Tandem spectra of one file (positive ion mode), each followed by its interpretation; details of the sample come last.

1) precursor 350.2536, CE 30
78.9791 / 65; 83.0498 / 61 = C5H7O+; 97.0647 / 100 = C6H9O+; 101.0596 / 71 = C5H9O2+; 234.9222 / 74
Assignment: Ion formula C17H36NO6+; adduct and structure open. Elutes at 26.8 min.

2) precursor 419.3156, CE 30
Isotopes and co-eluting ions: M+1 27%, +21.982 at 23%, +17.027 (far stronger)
71.0855 / 100 = C5H11+; 85.1012 / 54 = C6H13+; 114.1017 / 49; 161.8931 / 55
Assignment: Ion formula C26H43O4+; adduct and structure open. Elutes at 26.1 min.
Structure candidates for C26H42O4 [M+H]+, most likely first: Bis(3,5,5-trimethylhexyl) phthalate, CC(CCOC(=O)c1ccccc1C(=O)OCCC(C)CC(C)(C)C)CC(C)(C)C: 0.18; Diisononyl phthalate, CC(C)CCCCCCOC(=O)c1ccccc1C(=O)OCCCCCCC(C)C: 0.10; bis(3,3,5-trimethylhexyl) benzene-1,2-dicarboxylate, CC(C)CC(C)(C)CCOC(=O)c1ccccc1C(=O)OCCC(C)(C)CC(C)C: 0.04; CCCCC(C)CCCOC(=O)c1ccccc1C(=O)OCC(C)CCC(C)CC: 0.04; CCC(C)CCCCCOC(=O)c1ccccc1C(=O)OCC(C)CCC(C)CC: 0.04; none of these: 0.60

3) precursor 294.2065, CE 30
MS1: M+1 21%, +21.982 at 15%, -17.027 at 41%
101.1190 / 71; 113.1039 / 69; 179.8047 / 62; 221.1168 / 100 = C13H17O3+
Assignment: Ion formula C17H28NO3+; adduct and structure open. Elutes at 25.6 min.

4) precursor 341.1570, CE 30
123.0806 / 59 = C8H11O+; 209.0788 / 65 = C9H14NaO4+; 279.2093 / 55; 341.1559 / 100 = C15H26NaO7+ (precursor)
Assignment: Ion formula C15H26NaO7+; adduct and structure open. Another ion of the same compound would help confirm this. Elutes at 27.3 min.

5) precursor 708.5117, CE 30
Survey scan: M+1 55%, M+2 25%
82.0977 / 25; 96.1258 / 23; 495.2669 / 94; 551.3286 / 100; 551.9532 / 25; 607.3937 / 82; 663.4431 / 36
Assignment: Unknown. Elutes at 26.0 min.

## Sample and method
Species: Caenorhabditis elegans
Instrument: Thermo Orbitrap ID-X Tribrid
Study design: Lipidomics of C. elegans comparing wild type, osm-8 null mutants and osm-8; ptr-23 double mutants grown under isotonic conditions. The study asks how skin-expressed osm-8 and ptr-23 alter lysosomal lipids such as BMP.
Sample metadata: method: positive mode lipidomics, C18; material: whole worms (day 1 adults); genotype: osm-8(dr170) ptr-23(dr180) double mutant; medium: NGM plates with OP50, 51 mM NaCl; time: day 1 adult
Dataset: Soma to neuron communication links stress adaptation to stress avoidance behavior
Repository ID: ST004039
